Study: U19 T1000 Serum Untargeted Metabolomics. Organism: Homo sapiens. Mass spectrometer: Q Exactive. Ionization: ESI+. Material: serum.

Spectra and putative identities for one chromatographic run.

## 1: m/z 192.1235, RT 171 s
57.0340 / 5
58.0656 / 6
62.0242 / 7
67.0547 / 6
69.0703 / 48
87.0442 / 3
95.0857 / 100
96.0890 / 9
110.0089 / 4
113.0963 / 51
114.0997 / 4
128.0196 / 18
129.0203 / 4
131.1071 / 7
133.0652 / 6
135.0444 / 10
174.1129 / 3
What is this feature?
The ion is C8H18NO4+.
Peaks: 57.0340 C3H5O+; 58.0656 C3H8N+; 62.0242 CH4NO2+; 67.0547 C5H7+; 69.0703 C5H9+; 95.0857 C7H11+ (loss of CH7NO4); 113.0963 C7H13O+ (loss of CH5NO3); 131.1071 C7H15O2+ (loss of CH3NO2)

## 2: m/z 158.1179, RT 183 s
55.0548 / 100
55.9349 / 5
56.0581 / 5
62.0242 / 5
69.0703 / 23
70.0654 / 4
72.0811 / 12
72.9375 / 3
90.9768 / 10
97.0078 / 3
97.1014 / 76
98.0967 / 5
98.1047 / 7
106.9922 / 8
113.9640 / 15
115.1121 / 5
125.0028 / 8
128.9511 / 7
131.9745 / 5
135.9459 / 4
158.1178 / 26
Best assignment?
The ion is C8H16NO2+. Possibly formed in the source.
Peaks: 55.0548 C4H7+; 62.0242 CH4NO2+ (loss of C7H12); 69.0703 C5H9+ (loss of C3H7NO2); 72.0811 C4H10N+ (loss of C4H6O2); 97.1014 C7H13+ (loss of CH3NO2); 98.0967 C6H12N+ (loss of C2H4O2); 115.1121 C7H15O+ (loss of HNCO); 158.1178 precursor

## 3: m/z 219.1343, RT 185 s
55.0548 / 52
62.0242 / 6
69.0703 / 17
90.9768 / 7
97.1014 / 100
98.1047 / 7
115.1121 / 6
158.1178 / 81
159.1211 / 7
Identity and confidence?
Putatively Meprobamate (C9H18N2O4, [M+H]+): CCCC(C)(COC(N)=O)COC(N)=O Regioisomers cannot be ruled out by MS2. Compound class: Organic acids and derivatives > Carboxylic acids and derivatives.
Peaks: 55.0548 C4H7+; 62.0242 CH4NO2+; 69.0703 C5H9+; 97.1014 C7H13+; 115.1121 C7H15O+; 158.1178 C8H16NO2+ (loss of CH3NO2)

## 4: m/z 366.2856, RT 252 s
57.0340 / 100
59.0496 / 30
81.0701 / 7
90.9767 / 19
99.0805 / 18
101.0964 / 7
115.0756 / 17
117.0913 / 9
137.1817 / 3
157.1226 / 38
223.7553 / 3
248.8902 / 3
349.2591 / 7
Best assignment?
C18H40NO6+; most likely C18H36O6 as [M+NH4]+. No structure assigned.
Chance of each structure for C18H36O6 [M+NH4]+: C=CCOCC(C)OCC(C)OCC(C)OCC(C)OCC(C)O 38%; C=CCOC(C)COC(C)COC(C)COC(C)COC(C)CO 17%; CC1COC(C)COC(C)COC(C)COC(C)COC(C)CO1 16%; not listed 29%
Peaks: 57.0340 C3H5O+; 59.0496 C3H7O+; 81.0701 C6H9+; 99.0805 C6H11O+; 101.0964 C6H13O+; 115.0756 C6H11O2+; 117.0913 C6H13O2+; 157.1226 C9H17O2+; 349.2591 C18H37O6+ (loss of NH3)

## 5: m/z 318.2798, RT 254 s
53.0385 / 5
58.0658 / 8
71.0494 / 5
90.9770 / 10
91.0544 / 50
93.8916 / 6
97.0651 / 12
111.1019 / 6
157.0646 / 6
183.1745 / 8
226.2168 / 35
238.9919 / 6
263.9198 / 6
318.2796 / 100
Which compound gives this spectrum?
The ion is C21H36NO+. Likely class: Benzene and substituted derivatives.
Peaks: 53.0385 C4H5+; 58.0658 C3H8N+; 71.0494 C4H7O+; 91.0544 C7H7+; 97.0651 C6H9O+; 183.1745 C12H23O+; 226.2168 C14H28NO+ (loss of C7H8); 318.2796 precursor

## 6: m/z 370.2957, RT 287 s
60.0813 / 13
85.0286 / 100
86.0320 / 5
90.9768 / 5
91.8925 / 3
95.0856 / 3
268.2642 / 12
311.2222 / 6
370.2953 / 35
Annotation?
Lipid: CAR 14:1 (C21H39NO4, [M+H]+).
Peaks: 60.0813 C3H10N+; 85.0286 C4H5O2+; 268.2642 C17H34NO+; 311.2222 C18H31O4+ (loss of C3H9N); 370.2953 precursor

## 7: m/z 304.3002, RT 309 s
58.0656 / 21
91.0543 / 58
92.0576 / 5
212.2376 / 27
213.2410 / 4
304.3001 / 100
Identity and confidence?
The ion is C21H38N+. Likely class: Benzene and substituted derivatives.
Peaks: 58.0656 C3H8N+; 91.0543 C7H7+; 212.2376 C14H30N+ (loss of C7H8); 304.3001 precursor

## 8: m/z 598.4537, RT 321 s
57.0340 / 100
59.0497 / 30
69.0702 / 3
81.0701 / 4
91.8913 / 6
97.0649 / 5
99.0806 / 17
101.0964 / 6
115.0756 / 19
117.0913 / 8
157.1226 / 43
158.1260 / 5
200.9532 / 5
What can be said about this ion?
C30H64NO10+; most likely C30H60O10 as [M+NH4]+. No structure assigned. Likely class: Organooxygen compounds.
Chance of each structure for C30H60O10 [M+NH4]+: C=CCOCC(C)OCC(C)OCC(C)OCC(C)OCC(C)OCC(C)OCC(C)OCC(C)OCC(C)O (in silico) 18%; C=CCOC(C)COC(C)COC(C)COC(C)COC(C)COC(C)COC(C)COC(C)COC(C)CO (in silico) 5%; not listed 77%
Peaks: 57.0340 C3H5O+; 59.0497 C3H7O+; 81.0701 C6H9+; 97.0649 C6H9O+; 99.0806 C6H11O+; 101.0964 C6H13O+; 115.0756 C6H11O2+; 117.0913 C6H13O2+; 157.1226 C9H17O2+

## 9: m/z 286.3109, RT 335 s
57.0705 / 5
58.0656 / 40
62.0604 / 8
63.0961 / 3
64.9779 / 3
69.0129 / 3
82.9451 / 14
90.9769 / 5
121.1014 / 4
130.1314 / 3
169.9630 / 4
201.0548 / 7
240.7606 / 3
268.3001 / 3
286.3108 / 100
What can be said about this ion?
The ion is C18H40NO+.
Peaks: 57.0705 C4H9+; 58.0656 C3H8N+; 62.0604 C2H8NO+; 268.3001 C18H38N+ (loss of H2O); 286.3108 precursor

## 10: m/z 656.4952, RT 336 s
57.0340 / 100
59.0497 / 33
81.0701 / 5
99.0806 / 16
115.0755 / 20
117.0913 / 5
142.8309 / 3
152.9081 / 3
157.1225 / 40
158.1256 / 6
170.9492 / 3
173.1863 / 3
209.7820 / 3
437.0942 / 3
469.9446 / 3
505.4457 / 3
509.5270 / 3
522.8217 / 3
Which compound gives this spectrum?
C33H70NO11+; most likely C33H66O11 as [M+NH4]+. No structure assigned. Likely class: Organooxygen compounds.
Chance of each structure for C33H66O11 [M+NH4]+: C=CCOCC(C)OCC(C)OCC(C)OCC(C)OCC(C)OCC(C)OCC(C)OCC(C)OCC(C)OCC(C)O (in silico) 10%; C=CCOC(C)COC(C)COC(C)COC(C)COC(C)COC(C)COC(C)COC(C)COC(C)COC(C)CO (in silico) 8%; CCC(C)(C)C(=O)OCC(C)OCC(C)OCC(C)OCC(C)OCC(C)OCC(C)OCC(C)OCC(C)OCC(C)O 3%; C=CCOCCCOCCCOCCCOCCCOCCCOCCCOCCCOCCCOCCCOCC(C)O 3%; not listed 76%
Peaks: 57.0340 C3H5O+; 59.0497 C3H7O+; 81.0701 C6H9+; 99.0806 C6H11O+; 115.0755 C6H11O2+; 117.0913 C6H13O2+; 157.1225 C9H17O2+

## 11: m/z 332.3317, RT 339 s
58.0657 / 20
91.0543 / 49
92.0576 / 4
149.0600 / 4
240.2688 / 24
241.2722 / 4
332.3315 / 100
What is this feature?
The ion is C23H42N+. Likely class: Benzene and substituted derivatives.
Peaks: 58.0657 C3H8N+; 91.0543 C7H7+; 240.2688 C16H34N+ (loss of C7H8); 332.3315 precursor

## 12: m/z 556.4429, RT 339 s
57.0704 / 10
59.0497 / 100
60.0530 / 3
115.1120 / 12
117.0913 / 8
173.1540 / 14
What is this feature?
C28H62NO9+; most likely C28H58O9 as [M+NH4]+. No structure assigned. Likely class: Organooxygen compounds.
Chance of each structure for C28H58O9 [M+NH4]+: CCCCOCC(C)OCC(C)OCC(C)OCC(C)OCC(C)OCC(C)OCC(C)OCC(C)O 49%; CCCCOC(C)COC(C)COC(C)COC(C)COC(C)COC(C)COC(C)COC(C)CO 8%; not listed 43%
Peaks: 57.0704 C4H9+; 59.0497 C3H7O+; 115.1120 C7H15O+; 117.0913 C6H13O2+; 173.1540 C10H21O2+

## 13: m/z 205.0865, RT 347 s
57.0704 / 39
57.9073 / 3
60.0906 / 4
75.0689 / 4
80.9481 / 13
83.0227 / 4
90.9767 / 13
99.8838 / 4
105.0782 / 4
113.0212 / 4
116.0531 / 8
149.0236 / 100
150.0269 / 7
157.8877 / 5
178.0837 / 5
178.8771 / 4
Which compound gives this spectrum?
The ion is C12H13O3+.
Chance of each structure for C12H14O4 [M+H-H2O]+: Diethyl phthalate, CCOC(=O)c1ccccc1C(=O)OCC 19%; Monobutyl phthalate, CCCCOC(=O)c1ccccc1C(=O)O 10%; not listed 71%
Peaks: 57.0704 C4H9+; 149.0236 C8H5O3+ (loss of C4H8)

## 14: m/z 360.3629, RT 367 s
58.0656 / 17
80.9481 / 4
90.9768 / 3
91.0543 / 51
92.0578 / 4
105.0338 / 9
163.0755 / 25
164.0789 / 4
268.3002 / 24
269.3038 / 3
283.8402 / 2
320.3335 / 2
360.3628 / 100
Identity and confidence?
[M]+ of C25H46N: Cetalkonium, CCCCCCCCCCCCCCCC[N+](C)(C)Cc1ccccc1, or an isomer much like it. Likely class: Benzene and substituted derivatives.
Chance of each structure for C25H46N [M]+: Cetalkonium, CCCCCCCCCCCCCCCC[N+](C)(C)Cc1ccccc1 99%; not listed 1%
Peaks: 58.0656 C3H8N+; 91.0543 C7H7+; 268.3002 C18H38N+ (loss of C7H8); 360.3628 precursor
